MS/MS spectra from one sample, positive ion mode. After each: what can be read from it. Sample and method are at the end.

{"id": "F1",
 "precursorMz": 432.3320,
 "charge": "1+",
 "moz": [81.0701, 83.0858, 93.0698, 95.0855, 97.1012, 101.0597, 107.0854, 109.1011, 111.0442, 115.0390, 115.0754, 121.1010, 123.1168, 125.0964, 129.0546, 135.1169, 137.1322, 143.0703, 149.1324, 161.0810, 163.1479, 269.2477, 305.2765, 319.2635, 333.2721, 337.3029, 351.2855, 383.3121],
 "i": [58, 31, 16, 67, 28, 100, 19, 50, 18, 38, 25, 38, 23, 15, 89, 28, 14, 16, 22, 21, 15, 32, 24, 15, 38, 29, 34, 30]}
Likely formula C23H42O6 ([M+NH4]+, ion C23H46NO6+). Elutes at 11.3 min.
Assigned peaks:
319.2635: C21H35O2+
269.2477: C17H33O2+
163.1479: C12H19+
161.0810: C7H13O4+
149.1324: C11H17+
143.0703: C7H11O3+
137.1322: C10H17+
135.1169: C10H15+
129.0546: C6H9O3+
125.0964: C8H13O+
123.1168: C9H15+
121.1010: C9H13+
115.0754: C6H11O2+
115.0390: C5H7O3+
111.0442: C6H7O2+
109.1011: C8H13+
107.0854: C8H11+
101.0597: C5H9O2+
97.1012: C7H13+
95.0855: C7H11+
93.0698: C7H9+
83.0858: C6H11+
81.0701: C6H9+

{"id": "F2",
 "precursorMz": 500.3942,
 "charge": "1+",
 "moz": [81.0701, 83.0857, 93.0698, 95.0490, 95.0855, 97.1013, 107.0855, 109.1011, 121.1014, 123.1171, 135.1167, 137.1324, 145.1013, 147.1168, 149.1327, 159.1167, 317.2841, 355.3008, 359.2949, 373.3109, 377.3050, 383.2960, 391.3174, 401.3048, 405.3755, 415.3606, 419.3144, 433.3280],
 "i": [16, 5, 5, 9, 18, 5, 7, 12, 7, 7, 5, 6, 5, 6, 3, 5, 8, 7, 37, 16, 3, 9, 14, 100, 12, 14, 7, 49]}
Likely formula C28H50O6 ([M+NH4]+, ion C28H54NO6+). Elutes at 11.5 min.
Assigned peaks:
419.3144: C26H43O4+
401.3048: C26H41O3+
383.2960: C26H39O2+
373.3109: C25H41O2+
355.3008: C25H39O+
159.1167: C12H15+
147.1168: C11H15+
145.1013: C11H13+
137.1324: C10H17+
135.1167: C10H15+
123.1171: C9H15+
121.1014: C9H13+
109.1011: C8H13+
107.0855: C8H11+
97.1013: C7H13+
95.0855: C7H11+
95.0490: C6H7O+
93.0698: C7H9+
83.0857: C6H11+
81.0701: C6H9+

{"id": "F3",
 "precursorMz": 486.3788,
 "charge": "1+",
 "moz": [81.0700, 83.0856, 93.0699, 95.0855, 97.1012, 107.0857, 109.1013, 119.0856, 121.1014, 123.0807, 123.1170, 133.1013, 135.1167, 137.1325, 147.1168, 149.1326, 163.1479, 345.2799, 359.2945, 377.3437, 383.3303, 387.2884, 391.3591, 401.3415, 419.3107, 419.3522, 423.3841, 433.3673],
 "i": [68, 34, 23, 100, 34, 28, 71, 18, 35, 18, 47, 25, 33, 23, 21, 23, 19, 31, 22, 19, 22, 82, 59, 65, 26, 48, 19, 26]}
Likely formula C27H48O6 ([M+NH4]+, ion C27H52NO6+). Elutes at 11.4 min.
Assigned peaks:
387.2884: C25H39O3+
359.2945: C24H39O2+
163.1479: C12H19+
149.1326: C11H17+
147.1168: C11H15+
137.1325: C10H17+
135.1167: C10H15+
133.1013: C10H13+
123.1170: C9H15+
123.0807: C8H11O+
121.1014: C9H13+
119.0856: C9H11+
109.1013: C8H13+
107.0857: C8H11+
97.1012: C7H13+
95.0855: C7H11+
93.0699: C7H9+
83.0856: C6H11+
81.0700: C6H9+

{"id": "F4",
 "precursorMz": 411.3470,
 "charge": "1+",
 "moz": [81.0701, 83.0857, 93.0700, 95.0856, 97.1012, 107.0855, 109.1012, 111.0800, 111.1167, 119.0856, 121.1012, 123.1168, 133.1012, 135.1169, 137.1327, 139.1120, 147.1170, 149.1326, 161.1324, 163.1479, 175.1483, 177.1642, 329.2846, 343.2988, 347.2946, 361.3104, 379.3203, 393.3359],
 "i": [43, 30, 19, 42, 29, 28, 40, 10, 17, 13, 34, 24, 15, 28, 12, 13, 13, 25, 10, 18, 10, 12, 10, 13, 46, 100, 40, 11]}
Likely formula C25H46O4 ([M+H]+, ion C25H47O4+). Elutes at 11.4 min.
Assigned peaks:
393.3359: C25H45O3+
379.3203: C24H43O3+
361.3104: C24H41O2+
347.2946: C23H39O2+
343.2988: C24H39O+
329.2846: C23H37O+
177.1642: C13H21+
175.1483: C13H19+
163.1479: C12H19+
161.1324: C12H17+
149.1326: C11H17+
147.1170: C11H15+
139.1120: C9H15O+
137.1327: C10H17+
135.1169: C10H15+
133.1012: C10H13+
123.1168: C9H15+
121.1012: C9H13+
119.0856: C9H11+
111.1167: C8H15+
111.0800: C7H11O+
109.1012: C8H13+
107.0855: C8H11+
97.1012: C7H13+
95.0856: C7H11+
93.0700: C7H9+
83.0857: C6H11+
81.0701: C6H9+

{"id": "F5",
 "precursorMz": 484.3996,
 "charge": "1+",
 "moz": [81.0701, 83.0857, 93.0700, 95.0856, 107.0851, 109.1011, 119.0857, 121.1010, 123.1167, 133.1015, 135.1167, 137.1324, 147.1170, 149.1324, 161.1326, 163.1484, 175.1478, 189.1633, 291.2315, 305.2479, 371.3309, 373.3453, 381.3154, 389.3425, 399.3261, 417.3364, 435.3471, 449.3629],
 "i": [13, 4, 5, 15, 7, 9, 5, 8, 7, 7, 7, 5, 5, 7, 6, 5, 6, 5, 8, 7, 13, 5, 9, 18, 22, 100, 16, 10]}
Ion formula C28H54NO5+; adduct and structure open. Elutes at 11.2 min.
Assigned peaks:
449.3629: C28H49O4+
435.3471: C27H47O4+
417.3364: C27H45O3+
399.3261: C27H43O2+
389.3425: C26H45O2+
381.3154: C27H41O+
373.3453: C26H45O+
371.3309: C26H43O+
189.1633: C14H21+
175.1478: C13H19+
163.1484: C12H19+
161.1326: C12H17+
149.1324: C11H17+
147.1170: C11H15+
137.1324: C10H17+
135.1167: C10H15+
133.1015: C10H13+
123.1167: C9H15+
121.1010: C9H13+
119.0857: C9H11+
109.1011: C8H13+
107.0851: C8H11+
95.0856: C7H11+
93.0700: C7H9+
83.0857: C6H11+
81.0701: C6H9+

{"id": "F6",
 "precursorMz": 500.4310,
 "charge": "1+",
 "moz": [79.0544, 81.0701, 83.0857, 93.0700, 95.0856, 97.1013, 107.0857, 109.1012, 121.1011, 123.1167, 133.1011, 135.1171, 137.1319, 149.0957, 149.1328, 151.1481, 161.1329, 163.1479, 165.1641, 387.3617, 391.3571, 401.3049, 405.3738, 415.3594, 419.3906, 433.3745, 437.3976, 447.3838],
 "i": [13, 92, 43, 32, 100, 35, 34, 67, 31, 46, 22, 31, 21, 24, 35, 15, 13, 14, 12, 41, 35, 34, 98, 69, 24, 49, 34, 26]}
Ion formula C29H58NO5+; adduct and structure open. Elutes at 11.5 min.
Assigned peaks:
447.3838: C29H51O3+
437.3976: C28H53O3+
405.3738: C27H49O2+
391.3571: C26H47O2+
387.3617: C27H47O+
165.1641: C12H21+
163.1479: C12H19+
161.1329: C12H17+
151.1481: C11H19+
149.1328: C11H17+
149.0957: C10H13O+
137.1319: C10H17+
135.1171: C10H15+
133.1011: C10H13+
123.1167: C9H15+
121.1011: C9H13+
109.1012: C8H13+
107.0857: C8H11+
97.1013: C7H13+
95.0856: C7H11+
93.0700: C7H9+
83.0857: C6H11+
81.0701: C6H9+
79.0544: C6H7+

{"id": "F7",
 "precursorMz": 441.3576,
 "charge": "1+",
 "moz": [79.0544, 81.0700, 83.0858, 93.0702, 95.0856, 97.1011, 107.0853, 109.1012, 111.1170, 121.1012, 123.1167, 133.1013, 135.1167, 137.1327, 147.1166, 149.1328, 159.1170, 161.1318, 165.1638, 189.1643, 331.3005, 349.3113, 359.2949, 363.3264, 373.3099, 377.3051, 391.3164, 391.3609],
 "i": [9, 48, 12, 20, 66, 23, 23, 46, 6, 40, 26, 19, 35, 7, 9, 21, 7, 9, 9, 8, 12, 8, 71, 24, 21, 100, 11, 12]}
Likely formula C26H48O5 ([M+H]+, ion C26H49O5+). Elutes at 11.5 min.
Assigned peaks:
377.3051: C24H41O3+
373.3099: C25H41O2+
363.3264: C24H43O2+
359.2949: C24H39O2+
349.3113: C23H41O2+
331.3005: C23H39O+
189.1643: C14H21+
165.1638: C12H21+
161.1318: C12H17+
159.1170: C12H15+
149.1328: C11H17+
147.1166: C11H15+
137.1327: C10H17+
135.1167: C10H15+
133.1013: C10H13+
123.1167: C9H15+
121.1012: C9H13+
111.1170: C8H15+
109.1012: C8H13+
107.0853: C8H11+
97.1011: C7H13+
95.0856: C7H11+
93.0702: C7H9+
83.0858: C6H11+
81.0700: C6H9+
79.0544: C6H7+

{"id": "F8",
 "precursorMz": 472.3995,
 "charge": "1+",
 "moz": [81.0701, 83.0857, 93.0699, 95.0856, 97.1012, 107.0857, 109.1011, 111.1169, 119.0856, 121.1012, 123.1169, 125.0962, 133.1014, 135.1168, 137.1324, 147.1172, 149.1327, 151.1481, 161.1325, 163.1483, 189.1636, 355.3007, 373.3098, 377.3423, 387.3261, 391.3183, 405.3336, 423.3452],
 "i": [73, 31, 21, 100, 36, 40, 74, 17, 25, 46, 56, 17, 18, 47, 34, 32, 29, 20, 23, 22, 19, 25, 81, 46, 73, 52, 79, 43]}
Likely formula C27H50O5 ([M+NH4]+, ion C27H54NO5+). Elutes at 11.5 min.
Assigned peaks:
423.3452: C26H47O4+
387.3261: C26H43O2+
377.3423: C25H45O2+
373.3098: C25H41O2+
355.3007: C25H39O+
189.1636: C14H21+
163.1483: C12H19+
161.1325: C12H17+
151.1481: C11H19+
149.1327: C11H17+
147.1172: C11H15+
137.1324: C10H17+
135.1168: C10H15+
133.1014: C10H13+
125.0962: C8H13O+
123.1169: C9H15+
121.1012: C9H13+
119.0856: C9H11+
111.1169: C8H15+
109.1011: C8H13+
107.0857: C8H11+
97.1012: C7H13+
95.0856: C7H11+
93.0699: C7H9+
83.0857: C6H11+
81.0701: C6H9+

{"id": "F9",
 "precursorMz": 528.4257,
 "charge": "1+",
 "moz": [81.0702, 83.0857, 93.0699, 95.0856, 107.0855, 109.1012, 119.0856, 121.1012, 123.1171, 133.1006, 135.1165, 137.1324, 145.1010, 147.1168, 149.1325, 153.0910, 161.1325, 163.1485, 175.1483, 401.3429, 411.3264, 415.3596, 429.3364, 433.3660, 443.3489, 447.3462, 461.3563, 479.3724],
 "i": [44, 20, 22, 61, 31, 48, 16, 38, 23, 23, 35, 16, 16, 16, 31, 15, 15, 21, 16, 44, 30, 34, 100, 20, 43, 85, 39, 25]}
Likely formula C30H54O6 ([M+NH4]+, ion C30H58NO6+). Elutes at 11.3 min.
Assigned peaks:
479.3724: C29H51O5+
447.3462: C28H47O4+
433.3660: C28H49O3+
429.3364: C28H45O3+
411.3264: C28H43O2+
401.3429: C27H45O2+
175.1483: C13H19+
163.1485: C12H19+
161.1325: C12H17+
153.0910: C9H13O2+
149.1325: C11H17+
147.1168: C11H15+
145.1010: C11H13+
137.1324: C10H17+
135.1165: C10H15+
133.1006: C10H13+
123.1171: C9H15+
121.1012: C9H13+
119.0856: C9H11+
109.1012: C8H13+
107.0855: C8H11+
95.0856: C7H11+
93.0699: C7H9+
83.0857: C6H11+
81.0702: C6H9+

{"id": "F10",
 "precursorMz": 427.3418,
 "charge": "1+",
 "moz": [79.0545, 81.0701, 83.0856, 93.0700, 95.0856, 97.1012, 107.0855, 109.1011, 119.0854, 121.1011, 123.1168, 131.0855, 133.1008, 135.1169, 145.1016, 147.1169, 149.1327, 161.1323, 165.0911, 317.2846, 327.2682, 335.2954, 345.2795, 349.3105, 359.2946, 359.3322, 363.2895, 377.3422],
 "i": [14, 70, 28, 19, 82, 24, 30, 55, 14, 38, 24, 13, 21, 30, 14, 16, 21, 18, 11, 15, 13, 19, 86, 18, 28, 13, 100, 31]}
Likely formula C25H46O5 ([M+H]+, ion C25H47O5+). Elutes at 11.3 min.
Assigned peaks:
363.2895: C23H39O3+
359.2946: C24H39O2+
349.3105: C23H41O2+
345.2795: C23H37O2+
335.2954: C22H39O2+
327.2682: C23H35O+
317.2846: C22H37O+
165.0911: C10H13O2+
161.1323: C12H17+
149.1327: C11H17+
147.1169: C11H15+
145.1016: C11H13+
135.1169: C10H15+
133.1008: C10H13+
131.0855: C10H11+
123.1168: C9H15+
121.1011: C9H13+
119.0854: C9H11+
109.1011: C8H13+
107.0855: C8H11+
97.1012: C7H13+
95.0856: C7H11+
93.0700: C7H9+
83.0856: C6H11+
81.0701: C6H9+
79.0545: C6H7+

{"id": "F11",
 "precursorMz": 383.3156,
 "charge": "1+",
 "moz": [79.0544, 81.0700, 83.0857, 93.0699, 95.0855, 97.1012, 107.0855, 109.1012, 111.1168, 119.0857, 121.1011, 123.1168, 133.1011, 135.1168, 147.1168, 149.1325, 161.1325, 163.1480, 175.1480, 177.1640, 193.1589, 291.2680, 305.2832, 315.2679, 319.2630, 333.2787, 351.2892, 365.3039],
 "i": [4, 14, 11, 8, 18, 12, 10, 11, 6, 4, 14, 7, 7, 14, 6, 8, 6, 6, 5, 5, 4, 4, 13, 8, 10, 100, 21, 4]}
Ion formula C23H43O4+; adduct and structure open. Elutes at 11.2 min.
Assigned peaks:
351.2892: C22H39O3+
333.2787: C22H37O2+
319.2630: C21H35O2+
315.2679: C22H35O+
305.2832: C21H37O+
177.1640: C13H21+
175.1480: C13H19+
163.1480: C12H19+
161.1325: C12H17+
149.1325: C11H17+
147.1168: C11H15+
135.1168: C10H15+
133.1011: C10H13+
123.1168: C9H15+
121.1011: C9H13+
119.0857: C9H11+
111.1168: C8H15+
109.1012: C8H13+
107.0855: C8H11+
97.1012: C7H13+
95.0855: C7H11+
93.0699: C7H9+
83.0857: C6H11+
81.0700: C6H9+

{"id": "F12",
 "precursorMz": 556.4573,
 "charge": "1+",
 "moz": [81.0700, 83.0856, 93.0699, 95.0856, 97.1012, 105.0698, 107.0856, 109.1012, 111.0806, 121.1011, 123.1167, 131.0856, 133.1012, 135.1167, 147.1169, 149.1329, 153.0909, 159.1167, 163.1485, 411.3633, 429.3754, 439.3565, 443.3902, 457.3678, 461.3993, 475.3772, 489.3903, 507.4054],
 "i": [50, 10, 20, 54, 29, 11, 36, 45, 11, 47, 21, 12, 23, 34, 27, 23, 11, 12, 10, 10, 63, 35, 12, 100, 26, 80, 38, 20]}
Likely formula C32H58O6 ([M+NH4]+, ion C32H62NO6+). Elutes at 11.5 min.
Assigned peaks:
507.4054: C31H55O5+
475.3772: C30H51O4+
461.3993: C30H53O3+
457.3678: C30H49O3+
443.3902: C30H51O2+
439.3565: C30H47O2+
411.3633: C29H47O+
163.1485: C12H19+
159.1167: C12H15+
153.0909: C9H13O2+
149.1329: C11H17+
147.1169: C11H15+
135.1167: C10H15+
133.1012: C10H13+
131.0856: C10H11+
123.1167: C9H15+
121.1011: C9H13+
111.0806: C7H11O+
109.1012: C8H13+
107.0856: C8H11+
105.0698: C8H9+
97.1012: C7H13+
95.0856: C7H11+
93.0699: C7H9+
83.0856: C6H11+
81.0700: C6H9+

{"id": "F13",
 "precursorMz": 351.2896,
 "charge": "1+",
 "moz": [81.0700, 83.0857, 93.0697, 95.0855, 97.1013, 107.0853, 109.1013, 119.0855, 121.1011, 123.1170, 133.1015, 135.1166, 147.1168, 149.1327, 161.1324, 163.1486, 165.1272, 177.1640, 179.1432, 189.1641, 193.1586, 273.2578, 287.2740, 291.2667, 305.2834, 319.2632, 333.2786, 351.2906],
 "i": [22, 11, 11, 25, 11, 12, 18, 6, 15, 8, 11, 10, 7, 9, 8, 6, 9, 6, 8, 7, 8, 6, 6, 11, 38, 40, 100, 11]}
Ion formula C22H39O3+; adduct and structure open. Elutes at 11.3 min.
Assigned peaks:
351.2906: precursor
333.2786: C22H37O2+
319.2632: C21H35O2+
305.2834: C21H37O+
287.2740: C21H35+
273.2578: C20H33+
193.1586: C13H21O+
189.1641: C14H21+
179.1432: C12H19O+
177.1640: C13H21+
165.1272: C11H17O+
163.1486: C12H19+
161.1324: C12H17+
149.1327: C11H17+
147.1168: C11H15+
135.1166: C10H15+
133.1015: C10H13+
123.1170: C9H15+
121.1011: C9H13+
119.0855: C9H11+
109.1013: C8H13+
107.0853: C8H11+
97.1013: C7H13+
95.0855: C7H11+
93.0697: C7H9+
83.0857: C6H11+
81.0700: C6H9+

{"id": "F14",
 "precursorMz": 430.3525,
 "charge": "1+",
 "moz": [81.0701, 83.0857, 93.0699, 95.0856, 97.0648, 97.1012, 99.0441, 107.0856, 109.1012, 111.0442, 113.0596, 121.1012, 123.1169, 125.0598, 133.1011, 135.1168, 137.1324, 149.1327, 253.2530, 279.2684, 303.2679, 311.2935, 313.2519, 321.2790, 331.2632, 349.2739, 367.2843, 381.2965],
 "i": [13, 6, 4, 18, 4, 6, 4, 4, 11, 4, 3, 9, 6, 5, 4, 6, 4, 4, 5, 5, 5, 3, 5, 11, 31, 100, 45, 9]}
Likely formula C24H44O5 ([M+NH4]+, ion C24H48NO5+). Elutes at 11.4 min.
Assigned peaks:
367.2843: C22H39O4+
349.2739: C22H37O3+
331.2632: C22H35O2+
321.2790: C21H37O2+
313.2519: C22H33O+
303.2679: C21H35O+
279.2684: C19H35O+
253.2530: C17H33O+
135.1168: C10H15+
125.0598: C7H9O2+
123.1169: C9H15+
121.1012: C9H13+
109.1012: C8H13+
107.0856: C8H11+
97.1012: C7H13+
95.0856: C7H11+
93.0699: C7H9+
83.0857: C6H11+
81.0701: C6H9+
Chance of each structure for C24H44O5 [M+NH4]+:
0.17 CCCCCCCCCCCCCCCCC1(OC)C=CC(CC(=O)OC)OO1
0.83 something else

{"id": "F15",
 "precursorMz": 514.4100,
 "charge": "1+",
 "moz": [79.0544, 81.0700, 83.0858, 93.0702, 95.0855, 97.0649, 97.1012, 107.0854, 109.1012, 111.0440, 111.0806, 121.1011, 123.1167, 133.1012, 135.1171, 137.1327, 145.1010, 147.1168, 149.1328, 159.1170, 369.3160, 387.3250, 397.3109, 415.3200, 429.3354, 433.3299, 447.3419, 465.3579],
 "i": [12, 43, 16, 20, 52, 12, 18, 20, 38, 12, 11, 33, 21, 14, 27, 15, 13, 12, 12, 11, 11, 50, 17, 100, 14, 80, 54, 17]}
Likely formula C29H52O6 ([M+NH4]+, ion C29H56NO6+). Elutes at 11.3 min.
Assigned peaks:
465.3579: C28H49O5+
433.3299: C27H45O4+
429.3354: C28H45O3+
415.3200: C27H43O3+
397.3109: C27H41O2+
387.3250: C26H43O2+
369.3160: C26H41O+
159.1170: C12H15+
149.1328: C11H17+
147.1168: C11H15+
145.1010: C11H13+
137.1327: C10H17+
135.1171: C10H15+
133.1012: C10H13+
123.1167: C9H15+
121.1011: C9H13+
111.0806: C7H11O+
111.0440: C6H7O2+
109.1012: C8H13+
107.0854: C8H11+
97.1012: C7H13+
97.0649: C6H9O+
95.0855: C7H11+
93.0702: C7H9+
83.0858: C6H11+
81.0700: C6H9+
79.0544: C6H7+

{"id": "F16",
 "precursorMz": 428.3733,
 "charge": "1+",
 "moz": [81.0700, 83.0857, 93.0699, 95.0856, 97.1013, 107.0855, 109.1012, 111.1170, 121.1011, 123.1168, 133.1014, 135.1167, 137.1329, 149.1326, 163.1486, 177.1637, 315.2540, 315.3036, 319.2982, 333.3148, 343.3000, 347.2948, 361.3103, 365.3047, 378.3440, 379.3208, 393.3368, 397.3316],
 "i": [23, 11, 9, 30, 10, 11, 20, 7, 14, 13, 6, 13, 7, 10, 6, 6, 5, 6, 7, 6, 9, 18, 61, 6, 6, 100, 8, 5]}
Ion formula C25H50NO4+; adduct and structure open. Elutes at 11.4 min.
Assigned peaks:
397.3316: C24H45O4+
393.3368: C25H45O3+
379.3208: C24H43O3+
365.3047: C23H41O3+
361.3103: C24H41O2+
347.2948: C23H39O2+
343.3000: C24H39O+
333.3148: C23H41O+
315.3036: C23H39+
315.2540: C18H35O4+
177.1637: C13H21+
163.1486: C12H19+
149.1326: C11H17+
137.1329: C10H17+
135.1167: C10H15+
133.1014: C10H13+
123.1168: C9H15+
121.1011: C9H13+
111.1170: C8H15+
109.1012: C8H13+
107.0855: C8H11+
97.1013: C7H13+
95.0856: C7H11+
93.0699: C7H9+
83.0857: C6H11+
81.0700: C6H9+

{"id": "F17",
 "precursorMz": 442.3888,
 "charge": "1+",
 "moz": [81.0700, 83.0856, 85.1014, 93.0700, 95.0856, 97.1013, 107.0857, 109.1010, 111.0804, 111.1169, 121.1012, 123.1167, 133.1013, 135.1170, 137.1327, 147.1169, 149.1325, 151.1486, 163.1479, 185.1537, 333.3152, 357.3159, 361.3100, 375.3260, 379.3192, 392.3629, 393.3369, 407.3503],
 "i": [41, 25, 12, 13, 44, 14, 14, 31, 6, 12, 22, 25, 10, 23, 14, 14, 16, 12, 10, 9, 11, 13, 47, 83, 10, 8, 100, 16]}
Ion formula C26H52NO4+; adduct and structure open. Elutes at 11.6 min.
Assigned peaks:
407.3503: C26H47O3+
393.3369: C25H45O3+
379.3192: C24H43O3+
375.3260: C25H43O2+
361.3100: C24H41O2+
357.3159: C25H41O+
333.3152: C23H41O+
185.1537: C11H21O2+
163.1479: C12H19+
151.1486: C11H19+
149.1325: C11H17+
147.1169: C11H15+
137.1327: C10H17+
135.1170: C10H15+
133.1013: C10H13+
123.1167: C9H15+
121.1012: C9H13+
111.1169: C8H15+
111.0804: C7H11O+
109.1010: C8H13+
107.0857: C8H11+
97.1013: C7H13+
95.0856: C7H11+
93.0700: C7H9+
85.1014: C6H13+
83.0856: C6H11+
81.0700: C6H9+

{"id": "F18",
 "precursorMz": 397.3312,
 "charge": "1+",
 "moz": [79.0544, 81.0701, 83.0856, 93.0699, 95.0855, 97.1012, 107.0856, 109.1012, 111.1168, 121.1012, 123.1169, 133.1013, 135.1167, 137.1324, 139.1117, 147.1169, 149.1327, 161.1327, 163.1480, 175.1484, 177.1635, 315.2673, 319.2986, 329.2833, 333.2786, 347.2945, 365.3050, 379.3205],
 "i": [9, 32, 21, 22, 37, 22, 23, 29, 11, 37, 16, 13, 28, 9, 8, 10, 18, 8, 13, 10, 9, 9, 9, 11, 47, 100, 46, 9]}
Likely formula C24H44O4 ([M+H]+, ion C24H45O4+). Elutes at 11.3 min.
Assigned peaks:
379.3205: C24H43O3+
365.3050: C23H41O3+
347.2945: C23H39O2+
333.2786: C22H37O2+
329.2833: C23H37O+
319.2986: C22H39O+
315.2673: C22H35O+
177.1635: C13H21+
175.1484: C13H19+
163.1480: C12H19+
161.1327: C12H17+
149.1327: C11H17+
147.1169: C11H15+
139.1117: C9H15O+
137.1324: C10H17+
135.1167: C10H15+
133.1013: C10H13+
123.1169: C9H15+
121.1012: C9H13+
111.1168: C8H15+
109.1012: C8H13+
107.0856: C8H11+
97.1012: C7H13+
95.0855: C7H11+
93.0699: C7H9+
83.0856: C6H11+
81.0701: C6H9+
79.0544: C6H7+
Chance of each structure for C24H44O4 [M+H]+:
0.30 dimethyl (E)-docos-11-enedioate, COC(=O)CCCCCCCCCC=CCCCCCCCCCC(=O)OC
0.70 something else

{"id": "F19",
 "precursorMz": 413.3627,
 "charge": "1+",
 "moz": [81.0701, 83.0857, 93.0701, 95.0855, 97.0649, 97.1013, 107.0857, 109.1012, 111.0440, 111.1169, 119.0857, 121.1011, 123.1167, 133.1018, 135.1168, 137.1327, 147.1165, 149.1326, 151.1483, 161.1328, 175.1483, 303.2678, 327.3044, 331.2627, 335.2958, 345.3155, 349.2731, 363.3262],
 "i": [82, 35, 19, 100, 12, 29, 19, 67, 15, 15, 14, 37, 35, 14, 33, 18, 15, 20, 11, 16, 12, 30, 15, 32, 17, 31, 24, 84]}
Likely formula C25H48O4 ([M+H]+, ion C25H49O4+). Elutes at 11.3 min.
Assigned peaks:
363.3262: C24H43O2+
345.3155: C24H41O+
335.2958: C22H39O2+
327.3044: C24H39+
175.1483: C13H19+
161.1328: C12H17+
151.1483: C11H19+
149.1326: C11H17+
147.1165: C11H15+
137.1327: C10H17+
135.1168: C10H15+
133.1018: C10H13+
123.1167: C9H15+
121.1011: C9H13+
119.0857: C9H11+
111.1169: C8H15+
111.0440: C6H7O2+
109.1012: C8H13+
107.0857: C8H11+
97.1013: C7H13+
97.0649: C6H9O+
95.0855: C7H11+
93.0701: C7H9+
83.0857: C6H11+
81.0701: C6H9+

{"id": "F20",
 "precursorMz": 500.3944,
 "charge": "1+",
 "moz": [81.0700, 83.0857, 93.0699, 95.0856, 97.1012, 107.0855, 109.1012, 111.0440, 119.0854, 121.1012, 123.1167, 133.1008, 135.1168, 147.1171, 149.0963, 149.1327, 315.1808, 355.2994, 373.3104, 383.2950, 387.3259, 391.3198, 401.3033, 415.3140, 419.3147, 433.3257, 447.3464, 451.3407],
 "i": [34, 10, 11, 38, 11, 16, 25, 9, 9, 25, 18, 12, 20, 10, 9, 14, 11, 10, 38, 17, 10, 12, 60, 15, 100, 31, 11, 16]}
Likely formula C28H50O6 ([M+NH4]+, ion C28H54NO6+). Elutes at 11.2 min.
Assigned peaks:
451.3407: C27H47O5+
447.3464: C28H47O4+
419.3147: C26H43O4+
391.3198: C25H43O3+
387.3259: C26H43O2+
383.2950: C26H39O2+
373.3104: C25H41O2+
355.2994: C25H39O+
315.1808: C16H27O6+
149.1327: C11H17+
149.0963: C10H13O+
147.1171: C11H15+
135.1168: C10H15+
133.1008: C10H13+
123.1167: C9H15+
121.1012: C9H13+
119.0854: C9H11+
111.0440: C6H7O2+
109.1012: C8H13+
107.0855: C8H11+
97.1012: C7H13+
95.0856: C7H11+
93.0699: C7H9+
83.0857: C6H11+
81.0700: C6H9+

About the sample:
Source given for the study: environmental samples
MS platform: Q Exactive
Extract: solid phase extraction (PPL), methanol
Material: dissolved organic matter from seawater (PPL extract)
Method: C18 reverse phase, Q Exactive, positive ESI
Title: Lab ETNP 2017 and 2018
Tags: DOM, marine metabolomes
